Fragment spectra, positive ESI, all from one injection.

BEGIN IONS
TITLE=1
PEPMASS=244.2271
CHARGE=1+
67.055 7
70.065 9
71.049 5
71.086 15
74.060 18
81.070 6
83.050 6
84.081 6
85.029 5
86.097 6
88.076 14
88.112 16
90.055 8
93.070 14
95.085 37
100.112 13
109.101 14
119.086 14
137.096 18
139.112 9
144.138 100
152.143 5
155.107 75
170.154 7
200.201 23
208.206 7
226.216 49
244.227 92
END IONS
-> Likely formula C14H29NO2 ([M+H]+, ion C14H30NO2+). (p = 0.82). Observed at 3.7 min.
Peak assignments: m/z 67.055 C5H7+; m/z 70.065 C4H8N+; m/z 71.049 C4H7O+; m/z 71.086 C5H11+; m/z 74.060 C3H8NO+; m/z 81.070 C6H9+; m/z 83.050 C5H7O+; m/z 84.081 C5H10N+; m/z 85.029 C4H5O2+; m/z 86.097 C5H12N+; m/z 88.076 C4H10NO+; m/z 88.112 C5H14N+; m/z 90.055 C3H8NO2+; m/z 93.070 C7H9+; m/z 95.085 C7H11+; m/z 100.112 C6H14N+; m/z 109.101 C8H13+; m/z 119.086 C9H11+; m/z 144.138 C8H18NO+; m/z 170.154 C10H20NO+ (C4H10O lost); m/z 200.201 C12H26NO+ (C2H4O lost); m/z 208.206 C14H26N+ (2 H2O lost); m/z 226.216 C14H28NO+ (H2O lost); m/z 244.227 precursor

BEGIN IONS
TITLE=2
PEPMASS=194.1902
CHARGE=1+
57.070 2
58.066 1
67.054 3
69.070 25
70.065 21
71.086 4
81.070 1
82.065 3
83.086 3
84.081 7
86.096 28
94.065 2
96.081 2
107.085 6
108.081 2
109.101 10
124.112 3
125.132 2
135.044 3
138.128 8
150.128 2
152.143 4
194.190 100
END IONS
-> The ion is C13H24N+. (p = 0.98). Observed at 3.7 min.
Peak assignments: m/z 57.070 C4H9+; m/z 58.066 C3H8N+; m/z 67.054 C5H7+; m/z 69.070 C5H9+; m/z 70.065 C4H8N+; m/z 71.086 C5H11+; m/z 81.070 C6H9+; m/z 82.065 C5H8N+; m/z 83.086 C6H11+; m/z 84.081 C5H10N+; m/z 86.096 C5H12N+; m/z 94.065 C6H8N+; m/z 96.081 C6H10N+ (C7H14 lost); m/z 107.085 C8H11+ (C5H13N lost); m/z 108.081 C7H10N+ (C6H14 lost); m/z 109.101 C8H13+ (C5H11N lost); m/z 124.112 C8H14N+ (C5H10 lost); m/z 125.132 C9H17+ (C4H7N lost); m/z 138.128 C9H16N+ (C4H8 lost); m/z 150.128 C10H16N+ (C3H8 lost); m/z 152.143 C10H18N+ (C3H6 lost); m/z 194.190 precursor

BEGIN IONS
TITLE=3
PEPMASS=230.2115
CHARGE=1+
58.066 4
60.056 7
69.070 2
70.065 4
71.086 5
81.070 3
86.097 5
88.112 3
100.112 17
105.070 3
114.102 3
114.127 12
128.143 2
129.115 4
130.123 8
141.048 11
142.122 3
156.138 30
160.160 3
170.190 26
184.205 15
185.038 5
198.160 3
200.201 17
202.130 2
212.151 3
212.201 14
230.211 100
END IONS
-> The ion is C13H28NO2+. (p = 0.97). Observed at 3.7 min.
Peak assignments: m/z 58.066 C3H8N+; m/z 69.070 C5H9+; m/z 70.065 C4H8N+; m/z 71.086 C5H11+; m/z 81.070 C6H9+; m/z 86.097 C5H12N+; m/z 88.112 C5H14N+; m/z 100.112 C6H14N+; m/z 105.070 C8H9+; m/z 114.127 C7H16N+; m/z 128.143 C8H18N+; m/z 130.123 C7H16NO+; m/z 142.122 C8H16NO+ (C5H12O lost); m/z 156.138 C9H18NO+ (C4H10O lost); m/z 170.190 C11H24N+ (C2H4O2 lost); m/z 184.205 C12H26N+ (CH2O2 lost); m/z 200.201 C12H26NO+ (CH2O lost); m/z 212.201 C13H26NO+ (H2O lost); m/z 230.211 precursor

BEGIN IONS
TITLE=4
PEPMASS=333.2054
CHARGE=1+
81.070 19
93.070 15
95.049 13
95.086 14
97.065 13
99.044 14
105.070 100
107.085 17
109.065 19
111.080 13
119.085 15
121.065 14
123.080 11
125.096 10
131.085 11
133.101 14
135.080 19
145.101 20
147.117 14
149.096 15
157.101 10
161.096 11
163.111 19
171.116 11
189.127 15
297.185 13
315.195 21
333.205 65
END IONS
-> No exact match. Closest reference: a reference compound, CC1CCC2(CO)C(C(=O)O)=CCCC2C1(C)CCC(CO)CCO ([M+H-2H2O]+ 319.2268), shifted by +13.9793 (+O -H2). 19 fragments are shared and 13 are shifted. Ion formula C20H29O4+. The scaffold is a hypothesis. Observed at 3.8 min.
Peak assignments: m/z 81.070 C6H9+; m/z 93.070 C7H9+; m/z 95.049 C6H7O+; m/z 95.086 C7H11+; m/z 97.065 C6H9O+; m/z 99.044 C5H7O2+; m/z 105.070 C8H9+; m/z 107.085 C8H11+; m/z 109.065 C7H9O+; m/z 111.080 C7H11O+; m/z 119.085 C9H11+; m/z 121.065 C8H9O+; m/z 123.080 C8H11O+; m/z 131.085 C10H11+; m/z 133.101 C10H13+; m/z 135.080 C9H11O+; m/z 145.101 C11H13+; m/z 147.117 C11H15+; m/z 149.096 C10H13O+; m/z 157.101 C12H13+; m/z 161.096 C11H13O+; m/z 163.111 C11H15O+; m/z 171.116 C13H15+; m/z 189.127 C13H17O+; m/z 297.185 C20H25O2+ (2 H2O lost); m/z 315.195 C20H27O3+ (H2O lost); m/z 333.205 precursor

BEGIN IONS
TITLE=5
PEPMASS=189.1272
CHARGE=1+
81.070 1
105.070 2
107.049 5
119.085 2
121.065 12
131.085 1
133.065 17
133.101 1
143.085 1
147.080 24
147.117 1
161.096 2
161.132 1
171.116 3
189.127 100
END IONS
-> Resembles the [M+H-H2O]+ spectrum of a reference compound (Cc1ccc2c(c1)C1(C(C)C)CCC2(C)OO1, m/z 215.1430); the precursor differs by -C2H2. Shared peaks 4, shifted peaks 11. Ion formula C13H17O+. The formula is firmer than the structure. Observed at 3.8 min.
Peak assignments: m/z 81.070 C6H9+; m/z 105.070 C8H9+ (C5H8O lost); m/z 119.085 C9H11+ (C4H6O lost); m/z 121.065 C8H9O+ (C5H8 lost); m/z 131.085 C10H11+ (C3H6O lost); m/z 133.065 C9H9O+ (C4H8 lost); m/z 133.101 C10H13+ (C3H4O lost); m/z 147.080 C10H11O+ (C3H6 lost); m/z 147.117 C11H15+ (C2H2O lost); m/z 161.096 C11H13O+ (C2H4 lost); m/z 161.132 C12H17+ (CO lost); m/z 171.116 C13H15+ (H2O lost); m/z 189.127 precursor

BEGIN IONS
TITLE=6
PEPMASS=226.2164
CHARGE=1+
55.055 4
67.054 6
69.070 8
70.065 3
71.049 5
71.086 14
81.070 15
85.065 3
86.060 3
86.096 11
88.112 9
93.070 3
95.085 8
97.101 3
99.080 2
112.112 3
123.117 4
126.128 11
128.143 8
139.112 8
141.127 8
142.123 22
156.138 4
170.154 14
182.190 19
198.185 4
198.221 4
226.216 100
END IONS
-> The ion is C14H28NO+. (p = 1.00). Observed at 3.8 min.
Peak assignments: m/z 55.055 C4H7+; m/z 67.054 C5H7+; m/z 69.070 C5H9+; m/z 70.065 C4H8N+; m/z 71.049 C4H7O+; m/z 71.086 C5H11+; m/z 81.070 C6H9+; m/z 85.065 C5H9O+; m/z 86.060 C4H8NO+; m/z 86.096 C5H12N+; m/z 88.112 C5H14N+; m/z 93.070 C7H9+; m/z 95.085 C7H11+; m/z 97.101 C7H13+; m/z 99.080 C6H11O+; m/z 112.112 C7H14N+; m/z 123.117 C9H15+; m/z 126.128 C8H16N+; m/z 128.143 C8H18N+ (C6H10O lost); m/z 139.112 C9H15O+ (C5H13N lost); m/z 141.127 C9H17O+ (C5H11N lost); m/z 142.123 C8H16NO+ (C6H12 lost); m/z 156.138 C9H18NO+ (C5H10 lost); m/z 170.154 C10H20NO+ (C4H8 lost); m/z 182.190 C12H24N+ (C2H4O lost); m/z 198.185 C12H24NO+ (C2H4 lost); m/z 198.221 C13H28N+ (CO lost); m/z 226.216 precursor

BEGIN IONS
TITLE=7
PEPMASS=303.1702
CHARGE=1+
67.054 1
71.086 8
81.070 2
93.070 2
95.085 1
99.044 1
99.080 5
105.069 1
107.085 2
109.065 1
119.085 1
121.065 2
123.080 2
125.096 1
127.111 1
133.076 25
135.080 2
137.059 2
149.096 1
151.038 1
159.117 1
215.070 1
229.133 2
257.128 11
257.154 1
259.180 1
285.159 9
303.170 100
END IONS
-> Ion formula probably C17H23N2O3+. (p = 0.68). Observed at 3.9 min.
Peak assignments: m/z 67.054 C5H7+; m/z 71.086 C5H11+; m/z 81.070 C6H9+; m/z 93.070 C7H9+; m/z 95.085 C7H11+; m/z 99.044 C5H7O2+; m/z 99.080 C6H11O+; m/z 105.069 C8H9+; m/z 107.085 C8H11+; m/z 109.065 C7H9O+; m/z 119.085 C9H11+; m/z 121.065 C8H9O+; m/z 123.080 C8H11O+; m/z 125.096 C8H13O+; m/z 127.111 C8H15O+; m/z 133.076 C8H9N2+; m/z 137.059 C8H9O2+; m/z 149.096 C10H13O+; m/z 151.038 C8H7O3+; m/z 159.117 C12H15+; m/z 215.070 C13H11O3+ (C4H12N2 lost); m/z 229.133 C14H17N2O+ (C3H6O2 lost); m/z 257.128 C15H17N2O2+ (C2H6O lost); m/z 259.180 C16H23N2O+ (CO2 lost); m/z 285.159 C17H21N2O2+ (H2O lost); m/z 303.170 precursor

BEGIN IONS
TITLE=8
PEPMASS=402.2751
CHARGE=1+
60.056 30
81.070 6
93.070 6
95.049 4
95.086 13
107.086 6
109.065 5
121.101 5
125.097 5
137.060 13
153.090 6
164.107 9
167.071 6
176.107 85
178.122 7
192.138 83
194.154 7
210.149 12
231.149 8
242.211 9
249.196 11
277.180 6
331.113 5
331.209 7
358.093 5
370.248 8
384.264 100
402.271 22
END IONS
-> The ion is C23H36N3O3+. (p = 0.91). Observed at 3.9 min.
Peak assignments: m/z 81.070 C6H9+; m/z 93.070 C7H9+; m/z 95.049 C6H7O+; m/z 95.086 C7H11+; m/z 107.086 C8H11+; m/z 109.065 C7H9O+; m/z 121.101 C9H13+; m/z 125.097 C8H13O+; m/z 137.060 C8H9O2+; m/z 153.090 C9H13O2+; m/z 164.107 C10H14NO+; m/z 167.071 C9H11O3+; m/z 176.107 C11H14NO+; m/z 178.122 C11H16NO+; m/z 192.138 C12H18NO+; m/z 194.154 C12H20NO+; m/z 210.149 C12H20NO2+; m/z 231.149 C14H19N2O+; m/z 242.211 C14H28NO2+; m/z 249.196 C15H25N2O+; m/z 277.180 C17H25O3+; m/z 370.248 C22H32N3O2+ (CH4O lost); m/z 384.264 C23H34N3O2+ (H2O lost); m/z 402.271 precursor

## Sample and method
Source given for the study: environmental samples
Acquired on: Q Exactive
Preparation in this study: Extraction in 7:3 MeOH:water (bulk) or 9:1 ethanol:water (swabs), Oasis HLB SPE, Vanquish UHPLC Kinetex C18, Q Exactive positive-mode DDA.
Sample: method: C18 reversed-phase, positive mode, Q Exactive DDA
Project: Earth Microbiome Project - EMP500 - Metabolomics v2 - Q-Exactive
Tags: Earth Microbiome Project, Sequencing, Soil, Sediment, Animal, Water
